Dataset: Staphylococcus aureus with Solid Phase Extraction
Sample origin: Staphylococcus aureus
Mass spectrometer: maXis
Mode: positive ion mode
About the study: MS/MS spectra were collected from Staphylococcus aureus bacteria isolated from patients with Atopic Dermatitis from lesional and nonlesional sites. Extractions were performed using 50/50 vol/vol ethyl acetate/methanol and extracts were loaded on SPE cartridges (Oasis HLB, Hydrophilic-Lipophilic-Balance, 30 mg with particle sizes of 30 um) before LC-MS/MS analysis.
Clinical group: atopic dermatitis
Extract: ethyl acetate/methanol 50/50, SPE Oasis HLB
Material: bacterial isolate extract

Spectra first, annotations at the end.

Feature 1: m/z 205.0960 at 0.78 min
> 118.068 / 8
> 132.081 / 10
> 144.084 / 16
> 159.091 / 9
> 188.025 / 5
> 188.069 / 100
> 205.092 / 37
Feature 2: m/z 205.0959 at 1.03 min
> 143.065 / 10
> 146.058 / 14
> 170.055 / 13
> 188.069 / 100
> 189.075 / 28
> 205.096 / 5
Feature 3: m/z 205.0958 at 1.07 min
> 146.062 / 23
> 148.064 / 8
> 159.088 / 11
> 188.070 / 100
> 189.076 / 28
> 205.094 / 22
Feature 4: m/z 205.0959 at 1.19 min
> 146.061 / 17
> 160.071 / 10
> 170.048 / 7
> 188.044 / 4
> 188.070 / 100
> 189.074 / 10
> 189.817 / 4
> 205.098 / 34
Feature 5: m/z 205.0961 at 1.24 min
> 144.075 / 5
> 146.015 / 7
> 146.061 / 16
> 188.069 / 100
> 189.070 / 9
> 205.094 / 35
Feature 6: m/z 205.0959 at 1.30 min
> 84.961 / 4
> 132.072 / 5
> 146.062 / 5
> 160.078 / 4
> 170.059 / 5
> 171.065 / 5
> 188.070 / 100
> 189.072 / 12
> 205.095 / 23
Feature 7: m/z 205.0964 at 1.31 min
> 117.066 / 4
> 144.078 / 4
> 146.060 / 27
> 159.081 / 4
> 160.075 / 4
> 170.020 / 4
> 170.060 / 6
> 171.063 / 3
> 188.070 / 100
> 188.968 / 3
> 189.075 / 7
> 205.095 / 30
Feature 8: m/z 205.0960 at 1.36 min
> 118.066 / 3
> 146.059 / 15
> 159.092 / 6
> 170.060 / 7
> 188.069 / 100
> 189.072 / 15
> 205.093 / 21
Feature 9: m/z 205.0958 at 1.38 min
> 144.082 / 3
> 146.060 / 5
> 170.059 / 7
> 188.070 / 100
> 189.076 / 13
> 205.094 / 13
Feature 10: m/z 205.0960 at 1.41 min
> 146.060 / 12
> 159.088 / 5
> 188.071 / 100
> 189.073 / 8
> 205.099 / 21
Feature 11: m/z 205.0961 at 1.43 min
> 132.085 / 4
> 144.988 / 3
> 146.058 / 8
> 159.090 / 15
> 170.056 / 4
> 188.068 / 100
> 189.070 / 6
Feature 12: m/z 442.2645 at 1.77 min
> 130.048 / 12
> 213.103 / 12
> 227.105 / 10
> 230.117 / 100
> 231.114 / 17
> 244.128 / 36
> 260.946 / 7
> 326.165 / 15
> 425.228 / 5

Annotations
1 (205.0960): Level 2: Tryptophan | C11H12N2O2 | [M+H]+ | c1(CC(N)C(=O)O)c[nH]c2ccccc12.
Assigned peaks: 132.081 C9H10N+ (*Cc1c[nH]c2ccccc12); 159.091 C10H11N2+ tryptophan immonium; 188.069 C11H10NO2+
2 (205.0959): [M+H]+ of C11H12N2O2: Tryptophan, NC(Cc1c[nH]c2ccccc12)C(=O)O. Likely class: Indoles and derivatives.
Assigned peaks: 146.058 C9H8NO+; 188.069 C11H10NO2+; 205.096 precursor
Chance of each structure for C11H12N2O2 [M+H]+: Tryptophan, NC(Cc1c[nH]c2ccccc12)C(=O)O, p=95%; something else, p=5%
3 (205.0958): Composition C11H13N2O2+; not identified further. Likely class: Indoles and derivatives.
Assigned peaks: 188.070 C11H10NO2+
4 (205.0959): [M+H]+ of C11H12N2O2: Tryptophan, NC(Cc1c[nH]c2ccccc12)C(=O)O. Likely class: Indoles and derivatives.
Assigned peaks: 146.061 C9H8NO+; 188.070 C11H10NO2+; 205.098 precursor
Chance of each structure for C11H12N2O2 [M+H]+: Tryptophan, NC(Cc1c[nH]c2ccccc12)C(=O)O, p=95%; something else, p=5%
5 (205.0961): [M+H]+ of C11H12N2O2: Tryptophan, NC(Cc1c[nH]c2ccccc12)C(=O)O.
Assigned peaks: 146.061 C9H8NO+; 188.069 C11H10NO2+
Chance of each structure for C11H12N2O2 [M+H]+: Tryptophan, NC(Cc1c[nH]c2ccccc12)C(=O)O, p=96%; something else, p=4%
6 (205.0959): [M+H]+ of C11H12N2O2: Tryptophan, NC(Cc1c[nH]c2ccccc12)C(=O)O. Likely class: Indoles and derivatives.
Assigned peaks: 170.059 C11H8NO+; 188.070 C11H10NO2+; 205.095 precursor
Chance of each structure for C11H12N2O2 [M+H]+: Tryptophan, NC(Cc1c[nH]c2ccccc12)C(=O)O, p=94%; something else, p=6%
7 (205.0964): Composition C11H13N2O2+; not identified further. Likely class: Indoles and derivatives.
Assigned peaks: 146.060 C9H8NO+; 170.060 C11H8NO+; 188.070 C11H10NO2+; 205.095 precursor
8 (205.0960): Neutral formula C11H12N2O2 ([M+H]+); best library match Tryptophan, SMILES NC(Cc1c[nH]c2ccccc12)C(=O)O. Could also be O=C(O)CNCc1c[nH]c2ccccc12.
Assigned peaks: 118.066 C8H8N+; 146.059 C9H8NO+; 159.092 C10H11N2+; 170.060 C11H8NO+; 188.069 C11H10NO2+
9 (205.0958): [M+H]+, C11H12N2O2, NC(Cc1c[nH]c2ccccc12)C(=O)O, Tryptophan [level 2] The isomer O=C(O)CNCc1c[nH]c2ccccc12 fits about as well. Belongs to Indoles and derivatives.
Assigned peaks: 146.060 C9H8NO+; 170.059 C11H8NO+; 188.070 C11H10NO2+
10 (205.0960): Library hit: Tryptophan; C11H12N2O2; [M+H]+; NC(Cc1c[nH]c2ccccc12)C(=O)O. Could also be O=C(O)CNCc1c[nH]c2ccccc12. (Organoheterocyclic compounds / Indoles and derivatives).
Assigned peaks: 146.060 C9H8NO+; 188.071 C11H10NO2+; 205.099 precursor
11 (205.0961): [M+H]+ of Tryptophan (C11H12N2O2); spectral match. NC(Cc1c[nH]c2ccccc12)C(=O)O Alternative with the same formula: O=C(O)CNCc1c[nH]c2ccccc12.
Assigned peaks: 159.090 C10H11N2+; 188.068 C11H10NO2+
12 (442.2645): C20H36N5O6+; most likely C20H35N5O6 as [M+H]+. No structure assigned.
Assigned peaks: 213.103 C13H13N2O+; 227.105 C15H15O2+; 230.117 C14H16NO2+; 244.128 C10H18N3O4+
Chance of each structure for C20H35N5O6 [M+H]+: CCC(C)C(N)C(=O)NC(C(=O)N1CCCC1C(=O)NC(CC(N)=O)C(=O)O)C(C)C (in silico), p=8%; CC(C)CC(N)C(=O)NC(C(=O)N1CCCC1C(=O)NC(CC(N)=O)C(=O)O)C(C)C (in silico), p=4%; something else, p=88%
